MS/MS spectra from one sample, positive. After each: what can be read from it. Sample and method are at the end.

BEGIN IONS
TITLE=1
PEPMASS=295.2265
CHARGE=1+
79.0556 224
81.0704 537 C6H9+
83.0861 316 C6H11+
91.0547 191 C7H7+
93.0703 423 C7H9+
95.0860 495 C7H11+
97.1016 277 C7H13+ loss of C11H18O3
99.0808 237 C6H11O+ loss of C12H20O2
105.0702 213 C8H9+ loss of C10H22O3
107.0858 363 C8H11+ loss of C10H20O3
109.0651 207 C7H9O+ loss of C11H22O2
109.1015 368 C8H13+ loss of C10H18O3
119.0857 210 C9H11+ loss of C9H20O3
121.1013 367
123.0820 172
123.1185 152
125.0962 252 C8H13O+ loss of C10H18O2
133.1011 221
135.1168 298
137.0978 183
147.1167 192 C11H15+ loss of C7H16O3
149.1324 210 C11H17+ loss of C7H14O3
151.1116 255 C10H15O+ loss of C8H16O2
161.1325 175 C12H17+ loss of C6H14O3
165.1274 172 C11H17O+ loss of C7H14O2
259.2057 189 C18H27O+ loss of 2 H2O
277.2159 999 C18H29O2+ loss of H2O
278.2187 252
END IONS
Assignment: Composition C18H31O3+; not identified further. (p = 1.00). RT = 3.8 min

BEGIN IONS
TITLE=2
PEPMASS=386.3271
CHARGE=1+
144.1383 168 C8H18NO+
182.1904 41 C12H24N+
200.2009 999 C12H26NO+ loss of C10H18O3
201.2042 155
272.2218 83 C15H30NO3+ loss of C7H14O
386.3265 211 C22H44NO4+ precursor
END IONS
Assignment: Ion formula probably C22H44NO4+. (p = 0.70). RT = 4.1 min

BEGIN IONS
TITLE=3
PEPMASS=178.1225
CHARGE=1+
81.0340 21 C5H5O+ loss of C6H11N
81.0704 26 C6H9+ loss of C5H7NO
88.0221 24
91.0547 134 C7H7+ loss of C4H9NO
93.0705 24 C7H9+ loss of C4H7NO
97.9917 30
116.0021 35
119.0494 452 C8H7O+ loss of C3H9N
119.0859 25 C9H11+ loss of C2H5NO
120.0527 50
121.0662 19
133.1013 28
147.0442 24
155.9768 46
161.1346 20
174.9875 19
178.1225 999 C11H16NO+ precursor
END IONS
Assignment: Composition C11H16NO+; not identified further. (p = 1.00). RT = 4.1 min

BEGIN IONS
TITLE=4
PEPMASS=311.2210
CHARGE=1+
79.0547 264 C6H7+
81.0704 661 C6H9+
83.0861 373 C6H11+
85.0653 238 C5H9O+
93.0703 473 C7H9+
95.0859 581 C7H11+
97.1026 268
99.0807 232 C6H11O+
105.0702 204 C8H9+
107.0859 408 C8H11+
109.1015 570 C8H13+
111.0807 293 C7H11O+
119.0857 307 C9H11+ loss of C9H20O4
121.1013 473
125.0977 286
133.1012 381
135.1168 302
147.1170 241 C11H15+ loss of C7H16O4
151.1118 204 C10H15O+ loss of C8H16O3
163.1118 216 C11H15O+ loss of C7H16O3
189.1151 246
257.1899 207 C18H25O+ loss of 3 H2O
275.2004 999 C18H27O2+ loss of 2 H2O
276.2034 233
277.2162 289
293.2107 999 C18H29O3+ loss of H2O
294.2142 266
311.2247 275 C18H31O4+ precursor
END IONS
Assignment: Composition C18H31O4+; not identified further. (p = 1.00). RT = 3.9 min

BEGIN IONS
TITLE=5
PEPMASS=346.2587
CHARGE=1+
79.0548 41 C6H7+
81.0705 93 C6H9+
83.0861 88 C6H11+
93.0703 57 C7H9+
95.0860 82 C7H11+
107.0859 42 C8H11+
109.1015 242 C8H13+
111.0807 41 C7H11O+
121.1014 46
125.0962 46 C8H13O+
127.1119 999 C8H15O+
128.1152 108
155.1066 55 C9H15O2+ loss of C9H21NO3
170.1539 288 C10H20NO+ loss of C8H16O4
173.1174 174 C9H17O3+ loss of C9H19NO2
202.1437 54 C10H20NO3+ loss of C8H16O2
275.2003 61 C18H27O2+ loss of H9NO3
277.2164 44
293.2102 49 C18H29O3+ loss of 2 H2O + NH3
END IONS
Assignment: Composition C18H36NO5+; not identified further. (p = 0.95). RT = 3.8 min

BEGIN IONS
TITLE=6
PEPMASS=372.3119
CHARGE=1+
88.1125 53 C5H14N+
109.1015 70 C8H13+
144.1381 62 C8H18NO+
170.1173 43 C9H16NO2+
186.1852 71 C11H24NO+ loss of C10H18O3
196.2063 45 C13H26N+ loss of C8H16O4
200.2004 62 C12H26NO+ loss of C9H16O3
214.2163 918 C13H28NO+ loss of C8H14O3
215.2195 158
240.1955 180 C14H26NO2+ loss of C7H16O2
258.2062 999 C14H28NO3+ loss of C7H14O
259.2094 210
354.3005 45 C21H40NO3+ loss of H2O
372.3109 421 C21H42NO4+ precursor
END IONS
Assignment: Ion formula probably C21H42NO4+. (p = 0.84). RT = 3.9 min

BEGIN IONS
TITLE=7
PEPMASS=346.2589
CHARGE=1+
81.0704 280 C6H9+
95.0860 45 C7H11+
123.1170 173 C9H15+
141.1273 999 C9H17O+
142.1308 109
172.0966 43 C8H14NO3+ loss of C10H22O2
184.1695 272 C11H22NO+ loss of C7H14O4
END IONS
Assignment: Composition C18H36NO5+; not identified further. (p = 1.00). RT = 4.0 min

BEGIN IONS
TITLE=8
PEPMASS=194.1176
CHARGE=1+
79.0548 24 C6H7+ loss of C5H9NO2
81.0340 21 C5H5O+ loss of C6H11NO
81.0704 65 C6H9+ loss of C5H7NO2
89.0602 45
91.0547 24 C7H7+ loss of C4H9NO2
93.0704 61 C7H9+ loss of C4H7NO2
95.0859 40 C7H11+ loss of C4H5NO2
107.0494 35 C7H7O+ loss of C4H9NO
107.0858 24 C8H11+ loss of C3H5NO2
113.9639 71
131.9741 37
133.1010 31
135.0441 484 C8H7O2+ loss of C3H9N
135.1169 42
136.0474 50
149.1324 26
159.1166 24
194.1175 999 C11H16NO2+ precursor
END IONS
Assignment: Composition C11H16NO2+; not identified further. (p = 0.95). RT = 4.0 min

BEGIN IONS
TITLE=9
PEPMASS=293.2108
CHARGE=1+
79.0548 109 C6H7+
81.0705 211 C6H9+
83.0861 107 C6H11+
91.0557 92
93.0703 184 C7H9+
95.0496 368 C6H7O+ loss of C12H22O2
95.0860 221 C7H11+ loss of C11H18O3
99.0809 155 C6H11O+ loss of C12H18O2
105.0703 99 C8H9+ loss of C10H20O3
107.0858 167 C8H11+ loss of C10H18O3
109.1028 134
119.0857 120 C9H11+ loss of C9H18O3
121.1013 131
131.0873 80
133.1012 111
135.1168 96
137.0961 101 C9H13O+ loss of C9H16O2
147.1168 80 C11H15+ loss of C7H14O3
149.0982 117
151.1117 506 C10H15O+ loss of C8H14O2
159.1168 87 C12H15+ loss of C6H14O3
163.1117 133 C11H15O+ loss of C7H14O2
165.1273 116 C11H17O+ loss of C7H12O2
177.1273 100 C12H17O+ loss of C6H12O2
223.1326 119 C13H19O3+ loss of C5H10
275.2003 289 C18H27O2+ loss of H2O
277.2159 226
293.2103 999 C18H29O3+ precursor
END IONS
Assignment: Composition C18H29O3+; not identified further. Likely class: Fatty Acyls. (p = 1.00). RT = 4.0 min

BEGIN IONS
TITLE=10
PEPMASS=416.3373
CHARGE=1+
130.1227 999 C7H16NO+
131.1263 70
173.1176 51 C9H17O3+
230.2111 147 C13H28NO2+ loss of C10H18O3
302.2323 261 C16H32NO4+ loss of C7H14O
303.2361 59
416.3369 319 C23H46NO5+ precursor
END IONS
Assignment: Formula only (level 4): C23H45NO5, [M+H]+. RT = 4.0 min

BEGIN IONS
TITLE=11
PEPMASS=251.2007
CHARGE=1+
79.0548 284 C6H7+ loss of C10H20O2
81.0704 947 C6H9+ loss of C10H18O2
85.1017 696 C6H13+ loss of C10H14O2
93.0704 573 C7H9+ loss of C9H18O2
95.0860 981 C7H11+ loss of C9H16O2
99.0819 241
107.0859 456 C8H11+ loss of C8H16O2
109.1015 594 C8H13+ loss of C8H14O2
113.0963 818 C7H13O+ loss of C9H14O
119.0871 205
121.1013 792
123.1170 360 C9H15+ loss of C7H12O2
131.0857 186 C10H11+ loss of C6H16O2
133.1012 271
135.1168 543
137.1324 150 C10H17+ loss of C6H10O2
139.1135 154
145.1010 178
149.0961 326 C10H13O+ loss of C6H14O
149.1345 217
159.1190 180
163.1115 191 C11H15O+ loss of C5H12O
205.0678 399
205.1982 367
215.1792 359 C16H23+ loss of 2 H2O
233.1897 631 C16H25O+ loss of H2O
234.1971 160 C16H26O+•
251.2015 999 C16H27O2+ precursor
END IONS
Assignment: Composition C16H27O2+; not identified further. (p = 1.00). RT = 4.0 min

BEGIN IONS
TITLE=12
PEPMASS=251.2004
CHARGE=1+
79.0548 190 C6H7+ loss of C10H20O2
81.0704 731 C6H9+ loss of C10H18O2
83.0860 120 C6H11+ loss of C10H16O2
85.0653 518 C5H9O+ loss of C11H18O
91.0547 133 C7H7+ loss of C9H20O2
93.0703 275 C7H9+ loss of C9H18O2
95.0860 686 C7H11+ loss of C9H16O2
97.1015 178 C7H13+ loss of C9H14O2
99.0809 103 C6H11O+ loss of C10H16O
107.0858 272 C8H11+ loss of C8H16O2
109.1014 612 C8H13+ loss of C8H14O2
119.0858 94 C9H11+ loss of C7H16O2
121.1028 275
123.1170 334 C9H15+ loss of C7H12O2
125.0961 260 C8H13O+ loss of C8H14O
131.0872 109
133.1012 316
135.1168 256
137.0961 87 C9H13O+ loss of C7H14O
147.1169 86 C11H15+ loss of C5H12O2
149.0961 85 C10H13O+ loss of C6H14O
149.1325 143 C11H17+ loss of C5H10O2
151.1116 90 C10H15O+ loss of C6H12O
159.1167 83
163.1116 87 C11H15O+ loss of C5H12O
215.1792 151 C16H23+ loss of 2 H2O
233.1898 215 C16H25O+ loss of H2O
251.2004 999 C16H27O2+ precursor
END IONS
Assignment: Composition C16H27O2+; not identified further. (p = 1.00). RT = 3.9 min

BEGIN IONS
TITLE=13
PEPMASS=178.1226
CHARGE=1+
88.0230 25
91.0556 127
93.0713 18
97.9917 37
116.0022 34
119.0494 420 C8H7O+ loss of C3H9N
119.0870 20
120.0543 41
121.0646 21 C8H9O+ loss of C3H7N
121.1027 17
133.1011 22
155.9768 48
161.1325 19
172.9552 19
174.9849 25
178.1225 999 C11H16NO+ precursor
END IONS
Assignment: Composition C11H16NO+; not identified further. (p = 0.99). RT = 3.9 min

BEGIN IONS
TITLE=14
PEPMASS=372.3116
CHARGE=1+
95.0860 147 C7H11+
226.1801 72 C13H24NO2+ loss of C8H18O2
228.2319 100 C14H30NO+ loss of C7H12O3
244.1905 999 C13H26NO3+ loss of C8H16O
245.1937 160
273.1075 71
372.3108 201 C21H42NO4+ precursor
END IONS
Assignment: Ion formula probably C21H42NO4+. (p = 0.84). RT = 4.0 min

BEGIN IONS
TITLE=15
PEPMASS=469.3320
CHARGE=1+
81.0705 393 C6H9+
95.0860 676 C7H11+
105.0702 446 C8H9+
107.0859 670 C8H11+
109.1027 437
119.0858 822 C9H11+
121.1013 649
123.1185 353
133.1013 563
140.0701 499
145.1031 669
147.1167 336 C11H15+
159.1190 599
161.1325 346 C12H17+
173.1325 543 C13H17+
175.1483 408 C13H19+
185.1324 563 C14H17+
187.1481 999 C14H19+
189.1638 388 C14H21+
199.1479 650 C15H19+
201.1638 902 C15H21+
203.1462 421
205.1587 345 C14H21O+
213.1637 533 C16H21+
219.1741 411 C15H23O+
405.3145 973 C29H41O+ loss of CH2O2 + H2O
451.3211 345 C30H43O3+ loss of H2O
469.3341 610 C30H45O4+ precursor
END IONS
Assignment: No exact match. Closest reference: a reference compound, C=C(C)C1CCC2(C(=O)O)CCC3(C)C(CCC4C5(C)CCC(=O)C(C)(C)C5C(O)CC43C)C12 ([M+H]+ 471.3469), shifted by -2.0157 (-H2). So [M+H]+ of C30H44O4. Suggests two fewer hydrogens (one more ring or double bond). The link is tentative. RT = 4.0 min

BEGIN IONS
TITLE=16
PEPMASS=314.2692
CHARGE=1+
81.0705 57 C6H9+
95.0860 53 C7H11+
128.1435 999 C8H18N+ loss of C10H18O3
129.1469 112
149.0597 107
168.1382 50 C10H18NO+ loss of C8H18O2
186.1488 106 C10H20NO2+ loss of C8H16O
314.2739 86
END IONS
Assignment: Composition C18H36NO3+; not identified further. (p = 0.99). RT = 3.9 min

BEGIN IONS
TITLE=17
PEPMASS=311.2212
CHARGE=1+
79.0548 438 C6H7+
81.0704 999 C6H9+
83.0861 874 C6H11+
91.0547 333 C7H7+
93.0703 665 C7H9+
95.0859 821 C7H11+
97.1016 419 C7H13+
99.0809 415 C6H11O+
107.0858 726 C8H11+
109.1027 601
111.0807 793 C7H11O+
119.0856 373 C9H11+ loss of C9H20O4
121.1028 675
125.0961 486 C8H13O+ loss of C10H18O3
133.1029 495
135.1168 492
139.1117 357 C9H15O+ loss of C9H16O3
147.1167 392 C11H15+ loss of C7H16O4
149.0961 424 C10H13O+ loss of C8H18O3
163.1116 547 C11H15O+ loss of C7H16O3
168.1381 429
186.1488 462
189.1126 352 C9H17O4+ loss of C9H14
275.2003 863 C18H27O2+ loss of 2 H2O
277.2159 991
293.2106 913 C18H29O3+ loss of H2O
294.2477 338
295.2260 667
END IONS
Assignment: Composition C18H31O4+; not identified further. (p = 0.99). RT = 3.7 min

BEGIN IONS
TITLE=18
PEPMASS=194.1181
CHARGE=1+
81.0705 34 C6H9+ loss of C5H7NO2
89.0602 40
93.0703 50 C7H9+ loss of C4H7NO2
95.0860 22 C7H11+ loss of C4H5NO2
107.0493 32 C7H7O+ loss of C4H9NO
113.9639 65
131.9742 38
133.1011 30
135.0441 500 C8H7O2+ loss of C3H9N
135.1166 25
136.0474 54
194.1175 999 C11H16NO2+ precursor
END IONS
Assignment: Composition C11H16NO2+; not identified further. (p = 0.99). RT = 3.9 min

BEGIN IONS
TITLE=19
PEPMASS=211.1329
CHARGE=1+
79.0548 191 C6H7+ loss of C6H12O3
81.0341 999 C5H5O+ loss of C7H14O2
81.0704 267 C6H9+ loss of C6H10O3
82.0373 62
83.0497 304 C5H7O+ loss of C7H12O2
83.0861 471 C6H11+ loss of C6H8O3
91.0547 255 C7H7+ loss of C5H12O3
93.0703 170 C7H9+ loss of C5H10O3
95.0496 389 C6H7O+ loss of C6H12O2
95.0859 128 C7H11+ loss of C5H8O3
97.1016 114 C7H13+ loss of C5H6O3
105.0702 198 C8H9+ loss of C4H10O3
107.0495 79 C7H7O+ loss of C5H12O2
107.0858 99 C8H11+ loss of C4H8O3
109.0651 86 C7H9O+ loss of C5H10O2
111.0807 185 C7H11O+ loss of C5H8O2
119.0857 224 C9H11+ loss of C3H8O3
121.1014 113
129.0699 125 C10H9+ loss of C2H10O3
131.0856 162 C10H11+ loss of C2H8O3
133.1012 176
147.1168 235 C11H15+ loss of CH2O2 + H2O
149.0960 119 C10H13O+ loss of C2H6O2
157.1011 271 C12H13+ loss of 3 H2O
175.1116 304 C12H15O+ loss of 2 H2O
193.1223 724 C12H17O2+ loss of H2O
194.1258 126
211.1325 383 C12H19O3+ precursor
END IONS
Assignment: Composition C12H19O3+; not identified further. (p = 1.00). RT = 4.0 min

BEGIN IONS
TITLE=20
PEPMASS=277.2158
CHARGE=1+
79.0548 181 C6H7+ loss of C12H22O2
81.0704 252 C6H9+ loss of C12H20O2
83.0860 81 C6H11+ loss of C12H18O2
91.0547 109 C7H7+ loss of C11H22O2
93.0703 333 C7H9+ loss of C11H20O2
95.0859 205 C7H11+ loss of C11H18O2
99.0808 132 C6H11O+ loss of C12H18O
105.0702 110 C8H9+ loss of C10H20O2
107.0858 249 C8H11+ loss of C10H18O2
109.1014 144 C8H13+ loss of C10H16O2
111.0807 76 C7H11O+ loss of C11H18O
119.0856 115 C9H11+ loss of C9H18O2
121.1013 197
123.1185 58
133.1012 126
135.1168 216
145.1010 67 C11H13+ loss of C7H16O2
147.1166 120 C11H15+ loss of C7H14O2
149.1345 161
151.1117 129 C10H15O+ loss of C8H14O
161.1324 123 C12H17+ loss of C6H12O2
163.1116 134 C11H15O+ loss of C7H14O
163.1481 63 C12H19+ loss of C6H10O2
165.1297 71
179.1427 70 C12H19O+ loss of C6H10O
241.1951 64 C18H25+ loss of 2 H2O
259.2053 137 C18H27O+ loss of H2O
277.2159 999 C18H29O2+ precursor
END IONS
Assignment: Composition C18H29O2+; not identified further. (p = 1.00). RT = 3.8 min

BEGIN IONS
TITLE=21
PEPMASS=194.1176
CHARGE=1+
79.0548 23 C6H7+ loss of C5H9NO2
81.0341 54 C5H5O+ loss of C6H11NO
81.0705 48 C6H9+ loss of C5H7NO2
89.0602 37
91.0546 21 C7H7+ loss of C4H9NO2
93.0703 42 C7H9+ loss of C4H7NO2
95.0496 29 C6H7O+ loss of C5H9NO
95.0861 27 C7H11+ loss of C4H5NO2
107.0495 39 C7H7O+ loss of C4H9NO
107.0859 22 C8H11+ loss of C3H5NO2
113.9640 58
131.9744 33
133.1013 27
135.0441 494 C8H7O2+ loss of C3H9N
135.1167 31
136.0474 52
184.0930 20
194.1176 999 C11H16NO2+ precursor
END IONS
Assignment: Composition C11H16NO2+; not identified further. (p = 0.99). RT = 4.1 min

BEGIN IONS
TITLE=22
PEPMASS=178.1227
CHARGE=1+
81.0705 20 C6H9+ loss of C5H7NO
88.0230 21
91.0547 130 C7H7+ loss of C4H9NO
97.9918 32
105.0713 16
116.0020 24
119.0494 399 C8H7O+ loss of C3H9N
120.0541 38
121.0651 22 C8H9O+ loss of C3H7N
133.1029 18
155.9767 35
172.9525 20
174.9848 24
178.1225 999 C11H16NO+ precursor
END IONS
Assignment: Composition C11H16NO+; not identified further. (p = 1.00). RT = 3.7 min

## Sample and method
Organism listed for the study: Homo sapiens
MS platform: Q Exactive
Preparation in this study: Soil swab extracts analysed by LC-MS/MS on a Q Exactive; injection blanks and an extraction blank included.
Sample metadata: health: post rupture; setting: pine forest; treatment: corpse decomposition; time: 14 days since placement; material: soil beneath corpse left hip
Project: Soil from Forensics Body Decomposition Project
Tags: Corpse, Swab, Decomposition
MassIVE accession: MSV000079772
